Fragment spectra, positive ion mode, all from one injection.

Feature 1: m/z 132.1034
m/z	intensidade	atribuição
86.097	58	C5H12N+
109.013	10
126.957	7
132.103	100	precursor
Annotation: Ion C6H14NO2+, likely [M+H]+ of C6H13NO2; structure open. Confidence 0.96. Observed at 3.1 min.
Structure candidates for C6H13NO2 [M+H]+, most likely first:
  Isoleucine, CCC(C)C(N)C(=O)O, p=0.26
  Leucine, CC(C)CC(N)C(=O)O, p=0.05
  none of these, p=0.69

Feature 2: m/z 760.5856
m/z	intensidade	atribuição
129.068	2
184.073	100	C5H15NO4P+
185.080	9	C9H13O4+
186.077	3
201.006	2
208.114	3
217.900	2
256.086	3
274.088	2
283.153	3
321.126	2
341.021	2
362.224	2
386.753	2
438.888	2
473.821	2
496.343	2
503.613	2
578.515	1
617.701	1
634.986	2
667.506	2
692.083	2
694.481	2
757.566	2
758.164	1
758.562	1
760.582	77	precursor
Annotation: Ion C42H83NO8P+, likely [M+H]+ of C42H82NO8P; structure open. Confidence 0.95. Observed at 6.6 min.

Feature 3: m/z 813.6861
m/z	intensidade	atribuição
86.099	2
124.998	3
184.073	100	C5H15NO4P+
185.077	5
186.074	2
186.093	1
339.872	1
416.744	1
504.327	1
577.071	1
608.253	1
751.550	2
810.498	1
810.601	12
810.725	1
811.608	8
811.647	8
811.688	6
813.685	44	precursor
Annotation: sphingomyelin; SM 42:2;O2; C47H93N2O6P; [M+H]+. Observed at 7.3 min.

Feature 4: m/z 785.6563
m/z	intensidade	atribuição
129.086	1
184.074	100	C5H15NO4P+
185.073	2
312.802	1
782.568	1
Annotation: sphingomyelin; SM 40:2;O2; C45H89N2O6P; [M+H]+. Observed at 7.5 min.

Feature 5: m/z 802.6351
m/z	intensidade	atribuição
181.118	5
184.034	2
184.073	100	C5H15NO4P+
185.079	12
200.016	5
231.052	4
299.036	2
371.362	4
383.246	3
449.382	4
531.060	3
540.098	2
619.131	6
632.596	3
641.480	5
701.579	4
716.925	3
761.940	3
798.687	3
799.670	10
800.556	1
800.664	13
Annotation: PC 37:1, C45H88NO8P, [M+H]+; phosphatidylcholine by its class-specific fragments. Observed at 7.7 min.

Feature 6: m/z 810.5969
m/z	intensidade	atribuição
184.074	100	C5H15NO4P+
185.075	4
264.262	1
369.366	1
605.553	1
808.605	2
810.599	5	precursor
Annotation: Lipid PC 38:4 (C46H84NO8P, [M+H]+); chains and positions are not fixed. Confidence 0.97. Observed at 8.1 min.

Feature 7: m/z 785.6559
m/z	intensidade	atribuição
125.001	1
132.104	2
166.064	1
184.073	100	C5H15NO4P+
185.075	4
782.577	1
785.644	6
Annotation: Level 3: SM 40:2;O2 | C45H89N2O6P | [M+H]+. Observed at 8.1 min.

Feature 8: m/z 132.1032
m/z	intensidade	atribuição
86.097	43	C5H12N+
87.104	9
91.969	4
97.015	17
109.018	10
132.103	100	precursor
Annotation: Ion C6H14NO2+, likely [M+H]+ of C6H13NO2; structure open. Confidence 0.91. Observed at 8.9 min.
Structure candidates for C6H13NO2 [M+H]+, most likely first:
  Leucine, CC(C)CC(N)C(=O)O, p=0.26
  Isoleucine, CCC(C)C(N)C(=O)O, p=0.04
  none of these, p=0.70

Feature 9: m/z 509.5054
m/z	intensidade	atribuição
82.989	1
225.237	7
226.220	4	C14H28NO+
227.872	2
245.249	4	C15H33O2+
253.267	5	C16H33N2+
254.194	2
254.249	38	C16H32NO+
255.251	11
271.277	6	C16H35N2O+
272.270	5
281.290	5
282.280	43	C18H36NO+
283.287	3
299.308	12	C18H39N2O+
309.325	11	C20H41N2+
310.318	19
311.306	10	C19H39N2O+
331.198	2
507.258	3
507.325	4
509.506	100	precursor
Annotation: Ion C32H65N2O2+, likely [M+H]+ of C32H64N2O2; structure open. Confidence 0.92. Observed at 9.6 min.
Structure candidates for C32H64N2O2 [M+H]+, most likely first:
  N-[2-(tetradecanoylamino)ethyl]hexadecanamide, CCCCCCCCCCCCCCCC(=O)NCCNC(=O)CCCCCCCCCCCCC, p=0.50
  none of these, p=0.50

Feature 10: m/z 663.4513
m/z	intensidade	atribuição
251.050	11
307.102	4
307.177	3
327.078	31
327.239	3
328.080	11
363.170	7
383.139	22	C22H24O4P+
383.184	8
384.145	8
385.977	3
391.226	5
439.200	85	C26H32O4P+
439.531	3
440.202	19
440.249	6
441.212	10
495.111	3
495.266	71	C30H40O4P+
496.261	21
497.275	4
499.198	4
551.209	8
551.328	46	C34H48O4P+
552.331	17
553.355	10
559.104	4
601.962	5
607.393	43	C38H56O4P+
608.354	5
608.397	20
609.093	2
609.397	4
627.501	4
661.477	5
663.445	100
Annotation: Tentative: Tris(2,4-di-tert-butylphenyl)phosphate (C42H63O4P, [M+H]+), CC(C)(C)c1ccc(OP(=O)(Oc2ccc(C(C)(C)C)cc2C(C)(C)C)Oc2ccc(C(C)(C)C)cc2C(C)(C)C)c(C(C)(C)C)c1, or a close isomer. Observed at 9.6 min.

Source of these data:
Source: Homo sapiens
MS platform: maXis
Study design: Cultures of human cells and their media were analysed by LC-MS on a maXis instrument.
Preparation in this study: Extraction followed a lab SOP for saliva extraction; LC-MS/MS on a maXis instrument.
This injection: method: maXis; material: cell culture
Project: Human cell cultures
Tags: cell cultures, media
